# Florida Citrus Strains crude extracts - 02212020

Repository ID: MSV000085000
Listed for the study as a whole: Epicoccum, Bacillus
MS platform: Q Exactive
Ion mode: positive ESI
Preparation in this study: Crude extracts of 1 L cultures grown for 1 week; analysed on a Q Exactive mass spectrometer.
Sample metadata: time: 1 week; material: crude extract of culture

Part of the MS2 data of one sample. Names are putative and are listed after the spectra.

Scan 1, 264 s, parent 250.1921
- Large, > 15 %: 191.1549 [C12H19N2+ (loss of C2H5NO)], 208.1816 [C12H22N3+ (loss of C2H2O)], 250.1922 [C14H24N3O+ (precursor)]
- Small, ≤ 15 %: 86.0973 [C5H12N+], 87.1005, 149.1079, 205.1425
Scan 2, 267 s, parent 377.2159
- Large, > 15 %: 163.0731 [C6H7N6+], 177.0889 [C7H9N6+], 207.0995, 283.1521 [C11H19N6O3+ (loss of C3H10O3)]
- Small, ≤ 15 %: 239.1257 [C8H19N2O6+], 253.1413 [C9H21N2O6+], 269.1364
Scan 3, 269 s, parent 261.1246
- Large, > 15 %: 98.0609 [C5H8NO+], 107.0499 [C7H7O+], 120.0814, 136.0762 [C8H10NO+], 155.0820 [C7H11N2O2+], 261.1246 [C14H17N2O3+ (precursor)]
- Small, ≤ 15 %: 86.0973, 91.0550, 113.0717 [C5H9N2O+], 119.0499 [C8H7O+], 147.0446 [C9H7O2+], 154.0742, 159.0922, 160.0763, 177.1029, 188.1076 [C12H14NO+ (loss of C2H3NO2)], 188.1441, 233.1292 [C13H17N2O2+ (loss of CO)], 233.1649
Scan 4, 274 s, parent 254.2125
- Large, > 15 %: 81.0707 [C6H9+], 93.0707 [C7H9+], 95.0863 [C7H11+], 97.0656 [C6H9O+], 107.0863 [C8H11+], 109.1019 [C8H13+], 119.0861 [C9H11+], 121.1018 [C9H13+], 131.0860 [C10H11+], 135.1173 [C10H15+], 145.1017, 147.1173, 159.1173 [C12H15+ (loss of C3H13NO2)], 177.1644 [C13H21+ (loss of C2H7NO2)], 201.1644 [C15H21+ (loss of 2 H2O + NH3)], 219.1750 [C15H23O+ (loss of H2O + NH3)], 237.1856 [C15H25O2+ (loss of NH3)], 254.2122 [C15H28NO2+ (precursor)]
- Small, ≤ 15 %: 79.0550 [C6H7+], 83.0864 [C6H11+], 91.0550 [C7H7+], 97.1019 [C7H13+], 99.0812 [C6H11O+], 105.0706 [C8H9+], 109.0655 [C7H9O+], 111.0811 [C7H11O+], 123.0810 [C8H11O+], 123.1174 [C9H15+], 133.1017 [C10H13+], 137.0965 [C9H13O+], 141.0915 [C8H13O2+], 149.0967, 163.1123, 165.1279 [C11H17O+ (loss of C4H11NO)], 191.1800 [C14H23+ (loss of CH5NO2)], 195.1751 [C13H23O+ (loss of C2H5NO)]
Scan 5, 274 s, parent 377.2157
- Large, > 15 %: 163.0732 [C6H7N6+], 177.0889 [C7H9N6+], 207.0995, 283.1521 [C11H19N6O3+ (loss of C3H10O3)]
- Small, ≤ 15 %: 239.1257 [C8H19N2O6+], 253.1414 [C9H21N2O6+], 269.1364
Scan 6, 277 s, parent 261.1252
- Large, > 15 %: 98.0608 [C5H8NO+], 107.0499 [C7H7O+], 136.0762 [C8H10NO+], 155.0820 [C7H11N2O2+], 261.1250 [C14H17N2O3+ (precursor)]
- Small, ≤ 15 %: 86.0973, 91.0550, 113.0717 [C5H9N2O+], 119.0498 [C8H7O+], 120.0815, 147.0447 [C9H7O2+], 154.0741, 160.0762, 188.1077 [C12H14NO+ (loss of C2H3NO2)], 188.1441, 201.1399, 214.1105, 229.0977, 233.1292 [C13H17N2O2+ (loss of CO)]
Scan 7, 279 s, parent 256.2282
- Large, > 15 %: 81.0708 [C6H9+], 83.0864 [C6H11+], 93.0707 [C7H9+], 95.0864 [C7H11+], 97.1020 [C7H13+], 100.0765, 105.0706 [C8H9+], 107.0863 [C8H11+], 109.1020 [C8H13+], 114.0920, 119.0861 [C9H11+], 121.1019 [C9H13+], 123.1175 [C9H15+], 128.1077, 133.1018 [C10H13+], 135.1175 [C10H15+], 137.1330 [C10H17+], 147.1174, 165.1280, 179.1075, 203.1803 [C15H23+ (loss of 2 H2O + NH3)], 221.1906 [C15H25O+ (loss of H2O + NH3)], 238.2174 [C15H28NO+ (loss of H2O)], 256.2270 [C15H30NO2+ (precursor)]
- Small, ≤ 15 %: 91.0550 [C7H7+], 97.0656 [C6H9O+], 105.0342, 111.0810 [C7H11O+], 111.1176 [C8H15+], 125.0965 [C8H13O+], 137.0971 [C9H13O+], 139.1123 [C9H15O+], 151.1124, 156.1390 [C9H18NO+], 161.1329 [C12H17+ (loss of C3H13NO2)], 163.1488 [C12H19+ (loss of C3H11NO2)]
Scan 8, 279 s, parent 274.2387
- Large, > 15 %: 81.0708 [C6H9+], 83.0864 [C6H11+], 95.0863 [C7H11+], 97.1020 [C7H13+], 99.0448 [C5H7O2+], 107.0863 [C8H11+], 109.1019 [C8H13+], 121.1018 [C9H13+], 123.1174 [C9H15+], 133.1017 [C10H13+], 137.1330 [C10H17+], 147.1173 [C11H15+], 203.1801 [C15H23+ (loss of H9NO3)], 221.1907 [C15H25O+ (loss of 2 H2O + NH3)], 238.2172 [C15H28NO+ (loss of 2 H2O)], 256.2278 [C15H30NO2+ (loss of H2O)]
- Small, ≤ 15 %: 91.0550 [C7H7+], 93.0707 [C7H9+], 97.0656 [C6H9O+], 100.0764, 105.0706 [C8H9+], 111.0811 [C7H11O+], 111.1175 [C8H15+], 114.0920, 119.0861 [C9H11+], 125.0966 [C8H13O+], 128.1076, 135.1173 [C10H15+], 137.0967 [C9H13O+], 139.1122 [C9H15O+], 142.1231, 151.1122, 156.1388 [C9H18NO+], 161.1330 [C12H17+], 163.1486 [C12H19+], 165.1280
Scan 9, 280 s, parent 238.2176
- Large, > 15 %: 81.0708 [C6H9+], 83.0864 [C6H11+], 93.0708 [C7H9+], 95.0864 [C7H11+], 97.1021 [C7H13+], 105.0707 [C8H9+], 107.0863 [C8H11+], 109.1020 [C8H13+], 114.0921 [C6H12NO+], 119.0862 [C9H11+], 121.1019 [C9H13+], 123.1175 [C9H15+], 133.1018, 135.1174 [C10H15+], 137.0967 [C9H13O+], 137.1331 [C10H17+], 147.1174, 151.1124 [C10H15O+ (loss of C5H13N)], 161.1332 [C12H17+ (loss of C3H11NO)], 165.1279 [C11H17O+ (loss of C4H11N)], 179.1437 [C12H19O+ (loss of C3H9N)], 197.1293, 203.1803 [C15H23+ (loss of H2O + NH3)], 221.1908 [C15H25O+ (loss of NH3)], 238.2173 [C15H28NO+ (precursor)]
- Small, ≤ 15 %: 79.0552 [C6H7+], 91.0551 [C7H7+], 100.0765 [C5H10NO+], 111.0812 [C7H11O+], 123.0812 [C8H11O+], 125.0967 [C8H13O+], 128.1078 [C7H14NO+], 139.1122 [C9H15O+ (loss of C6H13N)], 142.1232 [C8H16NO+ (loss of C7H12)], 163.1489 [C12H19+ (loss of C3H9NO)], 178.1593 [C12H20N+ (loss of C3H8O)]
Scan 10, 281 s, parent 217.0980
- Large, > 15 %: 132.0813 [C9H10N+ (loss of C3H3NO2)], 217.0979 [C12H13N2O2+ (precursor)]
- Small, ≤ 15 %: 91.0550 [C7H7+], 95.0612, 95.0863, 100.0401 [C4H6NO2+], 105.0706, 117.0580 [C8H7N+•], 118.0658 [C8H8N+ (loss of C4H5NO2)], 120.0815 [C8H10N+ (loss of C4H3NO2)], 123.0559, 130.0657 [C9H8N+ (loss of C3H5NO2)], 133.0528, 137.1331, 144.0449 [C9H6NO+ (loss of C3H7NO)], 144.0812 [C10H10N+ (loss of C2H3NO2)], 148.0762 [C9H10NO+ (loss of C3H3NO)], 157.0766 [C10H9N2+ (loss of C2H4O2)], 158.0606 [C10H8NO+ (loss of C2H5NO)], 158.0839 [C10H10N2+•], 159.1174, 165.0886, 171.0919 [C11H11N2+ (loss of CH2O2)], 173.1080 [C11H13N2+ (loss of CO2)], 175.0872 [C10H11N2O+ (loss of C2H2O)], 177.0890, 189.1028 [C11H13N2O+ (loss of CO)], 199.0871, 199.1240
Scan 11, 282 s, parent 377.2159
- Large, > 15 %: 163.0732 [C6H7N6+], 177.0889 [C7H9N6+], 207.0996 [C8H11N6O+], 283.1521 [C11H19N6O3+ (loss of C3H10O3)]
- Small, ≤ 15 %: 239.1258 [C8H19N2O6+], 253.1414 [C9H21N2O6+], 269.1364
Scan 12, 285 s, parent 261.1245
- Large, > 15 %: 98.0609 [C5H8NO+], 107.0499 [C7H7O+], 136.0763 [C8H10NO+], 155.0820 [C7H11N2O2+], 261.1245 [C14H17N2O3+ (precursor)]
- Small, ≤ 15 %: 86.0973, 91.0550, 113.0717 [C5H9N2O+], 119.0500 [C8H7O+], 120.0815, 147.0446 [C9H7O2+], 154.0742, 233.1294 [C13H17N2O2+ (loss of CO)]
Scan 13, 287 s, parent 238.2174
- Large, > 15 %: 81.0707 [C6H9+], 83.0864 [C6H11+], 93.0707 [C7H9+], 95.0863 [C7H11+], 97.1020 [C7H13+], 100.0764 [C5H10NO+], 105.0706 [C8H9+], 107.0863 [C8H11+], 109.1019 [C8H13+], 114.0920 [C6H12NO+], 119.0862 [C9H11+], 121.1018 [C9H13+], 123.1174 [C9H15+], 128.1076 [C7H14NO+], 133.1017, 135.1174 [C10H15+], 137.1329 [C10H17+], 142.1232 [C8H16NO+ (loss of C7H12)], 147.1173, 151.1123 [C10H15O+ (loss of C5H13N)], 161.1330 [C12H17+ (loss of C3H11NO)], 203.1801 [C15H23+ (loss of H2O + NH3)], 221.1907 [C15H25O+ (loss of NH3)], 238.2172 [C15H28NO+ (precursor)]
- Small, ≤ 15 %: 86.0609 [C4H8NO+], 91.0550 [C7H7+], 97.0656 [C6H9O+], 111.0811 [C7H11O+], 111.1175 [C8H15+], 125.0967 [C8H13O+], 137.0967 [C9H13O+], 139.1122 [C9H15O+ (loss of C6H13N)], 149.1329 [C11H17+ (loss of C4H11NO)], 156.1388 [C9H18NO+ (loss of C6H10)], 165.1280 [C11H17O+ (loss of C4H11N)], 168.1389 [C10H18NO+ (loss of C5H10)]
Scan 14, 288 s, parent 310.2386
- Large, > 15 %: 133.1018 [C10H13+], 196.0764, 201.1646 [C15H21+], 219.1752 [C15H23O+ (loss of C3H9NO2)], 237.1857 [C15H25O2+ (loss of C3H7NO)], 310.2388 [C18H32NO3+ (precursor)]
- Small, ≤ 15 %: 81.0708 [C6H9+], 91.0551 [C7H7+], 93.0707 [C7H9+], 95.0863 [C7H11+], 105.0343 [C7H5O+], 105.0707 [C8H9+], 107.0864 [C8H11+], 109.1021 [C8H13+], 111.0812 [C7H11O+], 119.0862 [C9H11+], 121.1018 [C9H13+], 123.0811 [C8H11O+], 125.0969 [C8H13O+], 130.0657 [C9H8N+], 131.0861 [C10H11+], 135.1175 [C10H15+], 139.1124 [C9H15O+], 144.0450, 144.0813 [C10H10N+], 145.1019 [C11H13+], 147.1175 [C11H15+], 149.1331 [C11H17+], 153.1398, 158.0970 [C11H12N+], 159.1173 [C12H15+], 168.0817, 209.1193, 211.0875, 237.1131, 292.2277 [C18H30NO2+ (loss of H2O)]
Scan 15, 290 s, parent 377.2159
- Large, > 15 %: 163.0732 [C6H7N6+], 177.0889 [C7H9N6+], 207.0996 [C8H11N6O+], 283.1522 [C11H19N6O3+ (loss of C3H10O3)]
- Small, ≤ 15 %: 239.1258 [C8H19N2O6+], 253.1415 [C9H21N2O6+], 269.1365
Scan 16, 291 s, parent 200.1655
- Large, > 15 %: 81.0708 [C6H9+], 85.0657 [C5H9O+], 95.0864 [C7H11+], 123.1175 [C9H15+ (loss of C2H7NO2)], 147.1174 [C11H15+ (loss of 2 H2O + NH3)], 165.1281 [C11H17O+ (loss of H2O + NH3)], 183.1387 [C11H19O2+ (loss of NH3)]
- Small, ≤ 15 %: 79.0551 [C6H7+], 83.0864 [C6H11+], 91.0551 [C7H7+], 93.0707 [C7H9+], 97.0656 [C6H9O+], 99.0812 [C6H11O+], 105.0706 [C8H9+ (loss of C3H13NO2)], 107.0863 [C8H11+ (loss of C3H11NO2)], 116.1077 [C6H14NO+ (loss of C5H8O)], 119.0862 [C9H11+ (loss of C2H11NO2)], 121.1018 [C9H13+ (loss of C2H9NO2)], 123.0812, 128.9514, 137.1330 [C10H17+ (loss of CH5NO2)], 155.1436 [C10H19O+ (loss of CH3NO)], 200.1652 [C11H22NO2+ (precursor)]
Scan 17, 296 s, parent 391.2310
- Large, > 15 %: 177.0889 [C7H9N6+], 207.0995, 283.1521
- Small, ≤ 15 %: 253.1414 [C9H21N2O6+]
Scan 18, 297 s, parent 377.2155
- Large, > 15 %: 163.0732 [C6H7N6+], 177.0890 [C7H9N6+], 207.0996 [C8H11N6O+], 283.1522 [C11H19N6O3+ (loss of C3H10O3)]
- Small, ≤ 15 %: 239.1259 [C8H19N2O6+], 253.1415 [C9H21N2O6+], 269.1365

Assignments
1 (250.1921): Ion C14H24N3O+, likely [M+H]+ of C14H23N3O; structure open.
Candidates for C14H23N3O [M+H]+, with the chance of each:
0.15 CC(=O)NCCCCCc1nc(C)c(C)nc1C (in silico)
0.85 not listed
2 (377.2159): [M+H]+ of C14H28N6O6; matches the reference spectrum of COCN(CO)c1nc(N(COC)COC)nc(N(COC)COC)n1. No standard was run, so an isomer is possible.
3 (261.1246): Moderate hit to cyclo(tyrosyl-prolyl), O=C1C(Cc2ccc(O)cc2)N=C(O)C2CCCN12; C14H16N2O3 as [M+H]+. The formula is firmer than the structure.
4 (254.2125): The ion is C15H28NO2+.
5 (377.2157): C14H28N6O6, [M+H]+, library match (level 2). SMILES COCN(CO)c1nc(N(COC)COC)nc(N(COC)COC)n1
6 (261.1252): C14H16N2O3, [M+H]+: cyclo(tyrosyl-prolyl) or an isomer (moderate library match). O=C1C(Cc2ccc(O)cc2)N=C(O)C2CCCN12
7 (256.2282): The ion is C15H30NO2+. May be an in-source fragment of 8.
8 (274.2387): The ion is C15H32NO3+.
9 (238.2176): The ion is C15H28NO+.
10 (217.0980): The ion is C12H13N2O2+.
11 (377.2159): Level 2: C14H28N6O6 | [M+H]+ | COCN(COC)c1nc(N(CO)COC)nc(N(COC)COC)n1
12 (261.1245): C14H16N2O3, [M+H]+: cyclo(tyrosyl-prolyl) or an isomer (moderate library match). O=C1C(Cc2ccc(O)cc2)N=C(O)C2CCCN12
13 (238.2174): The ion is C15H28NO+.
14 (310.2386): The ion is C18H32NO3+.
15 (377.2159): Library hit: COCN(CO)c1nc(N(COC)COC)nc(N(COC)COC)n1; C14H28N6O6; [M+H]+.
16 (200.1655): The ion is C11H22NO2+.
17 (391.2310): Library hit: Hexa(methoxymethyl)melamine; C15H30N6O6; [M+H]+; n1c(N(COC)COC)nc(N(COC)COC)nc1N(COC)COC.
18 (377.2155): [M+H]+ of C14H28N6O6; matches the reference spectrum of c1(N(COC)COC)nc(N(CO)COC)nc(N(COC)COC)n1.
